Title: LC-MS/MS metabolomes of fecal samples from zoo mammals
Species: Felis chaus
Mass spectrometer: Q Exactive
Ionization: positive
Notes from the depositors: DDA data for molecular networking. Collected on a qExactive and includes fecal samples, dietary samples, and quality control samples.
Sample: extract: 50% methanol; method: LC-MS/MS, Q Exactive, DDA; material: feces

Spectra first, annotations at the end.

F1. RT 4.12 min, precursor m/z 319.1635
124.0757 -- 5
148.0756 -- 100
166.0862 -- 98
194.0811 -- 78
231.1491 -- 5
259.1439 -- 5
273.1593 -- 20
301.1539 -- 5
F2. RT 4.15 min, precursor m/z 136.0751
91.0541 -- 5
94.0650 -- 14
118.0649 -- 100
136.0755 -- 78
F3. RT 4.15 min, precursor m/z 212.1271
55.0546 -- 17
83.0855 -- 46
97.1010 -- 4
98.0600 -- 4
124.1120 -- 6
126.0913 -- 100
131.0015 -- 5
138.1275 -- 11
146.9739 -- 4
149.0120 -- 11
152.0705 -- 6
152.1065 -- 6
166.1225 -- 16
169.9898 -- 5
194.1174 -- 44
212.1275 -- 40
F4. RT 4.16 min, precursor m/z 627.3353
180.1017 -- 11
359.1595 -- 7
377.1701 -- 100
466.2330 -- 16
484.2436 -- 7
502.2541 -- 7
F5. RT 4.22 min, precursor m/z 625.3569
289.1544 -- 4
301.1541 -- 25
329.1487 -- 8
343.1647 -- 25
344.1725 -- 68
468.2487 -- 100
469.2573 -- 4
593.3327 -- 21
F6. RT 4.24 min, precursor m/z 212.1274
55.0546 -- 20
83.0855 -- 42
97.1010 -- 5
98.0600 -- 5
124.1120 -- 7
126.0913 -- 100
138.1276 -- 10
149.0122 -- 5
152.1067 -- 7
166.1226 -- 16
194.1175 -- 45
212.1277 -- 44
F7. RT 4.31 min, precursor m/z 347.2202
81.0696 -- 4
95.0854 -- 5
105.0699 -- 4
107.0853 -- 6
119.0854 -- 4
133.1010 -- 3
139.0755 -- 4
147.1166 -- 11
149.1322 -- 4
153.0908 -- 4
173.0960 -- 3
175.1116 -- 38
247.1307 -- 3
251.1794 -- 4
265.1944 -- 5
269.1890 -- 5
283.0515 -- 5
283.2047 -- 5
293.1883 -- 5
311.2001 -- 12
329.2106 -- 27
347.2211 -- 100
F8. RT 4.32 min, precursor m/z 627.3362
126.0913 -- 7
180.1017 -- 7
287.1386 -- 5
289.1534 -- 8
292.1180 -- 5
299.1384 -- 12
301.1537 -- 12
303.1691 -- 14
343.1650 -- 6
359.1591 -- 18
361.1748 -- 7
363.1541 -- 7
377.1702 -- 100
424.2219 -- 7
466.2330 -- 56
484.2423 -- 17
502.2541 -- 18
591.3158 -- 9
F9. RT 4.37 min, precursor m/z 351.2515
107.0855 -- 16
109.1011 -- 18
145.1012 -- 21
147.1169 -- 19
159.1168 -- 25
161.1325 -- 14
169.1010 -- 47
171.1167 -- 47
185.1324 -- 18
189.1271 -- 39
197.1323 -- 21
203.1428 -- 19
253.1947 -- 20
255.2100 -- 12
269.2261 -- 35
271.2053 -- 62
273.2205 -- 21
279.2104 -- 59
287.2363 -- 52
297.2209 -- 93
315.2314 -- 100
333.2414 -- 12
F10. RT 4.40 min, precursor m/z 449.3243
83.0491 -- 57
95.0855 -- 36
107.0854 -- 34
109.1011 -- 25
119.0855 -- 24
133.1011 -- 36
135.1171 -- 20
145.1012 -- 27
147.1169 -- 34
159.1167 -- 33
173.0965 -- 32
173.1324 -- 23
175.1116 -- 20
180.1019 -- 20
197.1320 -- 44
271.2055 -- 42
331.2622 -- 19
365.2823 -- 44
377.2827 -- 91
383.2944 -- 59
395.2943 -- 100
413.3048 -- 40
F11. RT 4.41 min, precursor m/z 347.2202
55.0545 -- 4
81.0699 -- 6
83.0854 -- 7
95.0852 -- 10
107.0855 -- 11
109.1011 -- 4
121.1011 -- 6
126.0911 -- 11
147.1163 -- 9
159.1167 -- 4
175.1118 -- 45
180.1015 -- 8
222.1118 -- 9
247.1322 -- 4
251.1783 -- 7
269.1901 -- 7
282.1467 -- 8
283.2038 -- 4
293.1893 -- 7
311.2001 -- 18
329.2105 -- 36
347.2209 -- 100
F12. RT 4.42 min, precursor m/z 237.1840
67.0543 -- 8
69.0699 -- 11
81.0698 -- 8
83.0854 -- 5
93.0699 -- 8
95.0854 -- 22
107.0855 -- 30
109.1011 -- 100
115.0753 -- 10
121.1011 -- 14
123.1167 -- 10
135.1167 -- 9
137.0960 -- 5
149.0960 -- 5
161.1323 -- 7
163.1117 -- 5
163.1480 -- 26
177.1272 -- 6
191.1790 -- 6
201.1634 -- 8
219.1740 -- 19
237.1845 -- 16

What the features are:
F1 (319.1635): C17H23N2O4+; most likely C17H22N2O4 as [M+H]+. No structure assigned.
Assigned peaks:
m/z 301.1539 C17H21N2O3+
m/z 273.1593 C16H21N2O2+
m/z 259.1439 C15H19N2O2+
m/z 231.1491 C14H19N2O+
m/z 194.0811 C10H12NO3+
m/z 166.0862 C9H12NO2+
m/z 148.0756 C9H10NO+
m/z 124.0757 C7H10NO+
F2 (136.0751): The ion is C8H10NO+.
Assigned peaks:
m/z 136.0755 precursor
m/z 118.0649 C8H8N+
m/z 94.0650 C6H8N+
m/z 91.0541 C7H7+
F3 (212.1271): The ion is C11H18NO3+. Estimated probability 0.99.
Assigned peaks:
m/z 212.1275 precursor
m/z 194.1174 C11H16NO2+
m/z 166.1225 C10H16NO+
m/z 152.1065 C9H14NO+
m/z 152.0705 C8H10NO2+
m/z 138.1275 C9H16N+
m/z 126.0913 C7H12NO+
m/z 124.1120 C8H14N+
m/z 98.0600 C5H8NO+
m/z 97.1010 C7H13+
m/z 83.0855 C6H11+
m/z 55.0546 C4H7+
F4 (627.3353): C33H47N4O8+; most likely C33H46N4O8 as [M+H]+. No structure assigned. Class: Tetrapyrroles and derivatives.
Assigned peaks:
m/z 502.2541 C26H36N3O7+
m/z 484.2436 C26H34N3O6+
m/z 466.2330 C26H32N3O5+
m/z 377.1701 C19H25N2O6+
m/z 359.1595 C19H23N2O5+
m/z 180.1017 C10H14NO2+
F5 (625.3569): C34H49N4O7+; most likely C34H48N4O7 as [M+H]+. No structure assigned. Class: Tetrapyrroles and derivatives. Estimated probability 0.98.
Assigned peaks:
m/z 593.3327 C33H45N4O6+
m/z 469.2573 C28H37O6+
m/z 468.2487 C26H34N3O5+
m/z 344.1725 C19H24N2O4+•
m/z 343.1647 C19H23N2O4+
m/z 329.1487 C18H21N2O4+
m/z 301.1541 C17H21N2O3+
m/z 289.1544 C16H21N2O3+
F6 (212.1274): The ion is C11H18NO3+. Estimated probability 0.99.
Assigned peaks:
m/z 212.1277 precursor
m/z 194.1175 C11H16NO2+
m/z 166.1226 C10H16NO+
m/z 152.1067 C9H14NO+
m/z 138.1276 C9H16N+
m/z 126.0913 C7H12NO+
m/z 124.1120 C8H14N+
m/z 98.0600 C5H8NO+
m/z 97.1010 C7H13+
m/z 83.0855 C6H11+
m/z 55.0546 C4H7+
F7 (347.2202): The ion is C21H31O4+. Class: Steroids and steroid derivatives.
Assigned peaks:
m/z 347.2211 precursor
m/z 329.2106 C21H29O3+
m/z 311.2001 C21H27O2+
m/z 283.2047 C20H27O+
m/z 269.1890 C19H25O+
m/z 265.1944 C20H25+
m/z 251.1794 C19H23+
m/z 175.1116 C12H15O+
m/z 173.0960 C12H13O+
m/z 153.0908 C9H13O2+
m/z 149.1322 C11H17+
m/z 147.1166 C11H15+
m/z 139.0755 C8H11O2+
m/z 133.1010 C10H13+
m/z 119.0854 C9H11+
m/z 107.0853 C8H11+
m/z 105.0699 C8H9+
m/z 95.0854 C7H11+
m/z 81.0696 C6H9+
F8 (627.3362): C33H47N4O8+; most likely C33H46N4O8 as [M+H]+. No structure assigned. Class: Tetrapyrroles and derivatives.
Assigned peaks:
m/z 591.3158 C33H43N4O6+
m/z 502.2541 C26H36N3O7+
m/z 484.2423 C26H34N3O6+
m/z 466.2330 C26H32N3O5+
m/z 424.2219 C24H30N3O4+
m/z 377.1702 C19H25N2O6+
m/z 363.1541 C18H23N2O6+
m/z 361.1748 C19H25N2O5+
m/z 359.1591 C19H23N2O5+
m/z 343.1650 C19H23N2O4+
m/z 303.1691 C17H23N2O3+
m/z 301.1537 C17H21N2O3+
m/z 299.1384 C17H19N2O3+
m/z 292.1180 C15H18NO5+
m/z 287.1386 C16H19N2O3+
m/z 180.1017 C10H14NO2+
m/z 126.0913 C7H12NO+
F9 (351.2515): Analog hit: 5beta-Bufol | CC(CCCC(C)(O)CO)C1CCC2C3C(O)CC4CC(O)CCC4(C)C3CC(O)C12C | [M+H-H2O]+ | delta -84.0939 | -C6H12. That gives C21H35O4+. The formula is firmer than the structure.
Assigned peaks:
m/z 333.2414 C21H33O3+
m/z 315.2314 C21H31O2+
m/z 297.2209 C21H29O+
m/z 287.2363 C20H31O+
m/z 279.2104 C21H27+
m/z 273.2205 C19H29O+
m/z 271.2053 C19H27O+
m/z 269.2261 C20H29+
m/z 255.2100 C19H27+
m/z 253.1947 C19H25+
m/z 203.1428 C14H19O+
m/z 189.1271 C13H17O+
m/z 185.1324 C14H17+
m/z 171.1167 C13H15+
m/z 169.1010 C13H13+
m/z 161.1325 C12H17+
m/z 159.1168 C12H15+
m/z 147.1169 C11H15+
m/z 145.1012 C11H13+
m/z 109.1011 C8H13+
m/z 107.0855 C8H11+
F10 (449.3243): The ion is C27H45O5+. Estimated probability 1.00.
Assigned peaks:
m/z 413.3048 C27H41O3+
m/z 395.2943 C27H39O2+
m/z 383.2944 C26H39O2+
m/z 377.2827 C27H37O+
m/z 365.2823 C26H37O+
m/z 331.2622 C22H35O2+
m/z 271.2055 C19H27O+
m/z 197.1320 C15H17+
m/z 175.1116 C12H15O+
m/z 173.1324 C13H17+
m/z 173.0965 C12H13O+
m/z 159.1167 C12H15+
m/z 147.1169 C11H15+
m/z 145.1012 C11H13+
m/z 135.1171 C10H15+
m/z 133.1011 C10H13+
m/z 119.0855 C9H11+
m/z 109.1011 C8H13+
m/z 107.0854 C8H11+
m/z 95.0855 C7H11+
m/z 83.0491 C5H7O+
F11 (347.2202): C21H31O4+; most likely C21H30O4 as [M+H]+. No structure assigned.
Assigned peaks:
m/z 347.2209 precursor
m/z 329.2105 C21H29O3+
m/z 311.2001 C21H27O2+
m/z 293.1893 C21H25O+
m/z 269.1901 C19H25O+
m/z 251.1783 C19H23+
m/z 247.1322 C15H19O3+
m/z 175.1118 C12H15O+
m/z 159.1167 C12H15+
m/z 147.1163 C11H15+
m/z 121.1011 C9H13+
m/z 109.1011 C8H13+
m/z 107.0855 C8H11+
m/z 95.0852 C7H11+
m/z 83.0854 C6H11+
m/z 81.0699 C6H9+
m/z 55.0545 C4H7+
Structure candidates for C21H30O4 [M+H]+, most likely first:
33% CC12CCC(O)CC1=CCC1C2C(=O)CC2(C)C(C(=O)CO)CCC12
3% CC12CCC(O)CC1C(=O)C=C1C2CCC2(C)C(C(=O)CO)CCC12 (in silico)
64% not listed
F12 (237.1840): The ion is C15H25O2+.
Assigned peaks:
m/z 237.1845 precursor
m/z 219.1740 C15H23O+
m/z 201.1634 C15H21+
m/z 191.1790 C14H23+
m/z 177.1272 C12H17O+
m/z 163.1480 C12H19+
m/z 163.1117 C11H15O+
m/z 161.1323 C12H17+
m/z 149.0960 C10H13O+
m/z 137.0960 C9H13O+
m/z 135.1167 C10H15+
m/z 123.1167 C9H15+
m/z 121.1011 C9H13+
m/z 115.0753 C6H11O2+
m/z 109.1011 C8H13+
m/z 107.0855 C8H11+
m/z 95.0854 C7H11+
m/z 93.0699 C7H9+
m/z 83.0854 C6H11+
m/z 81.0698 C6H9+
m/z 69.0699 C5H9+
m/z 67.0543 C5H7+
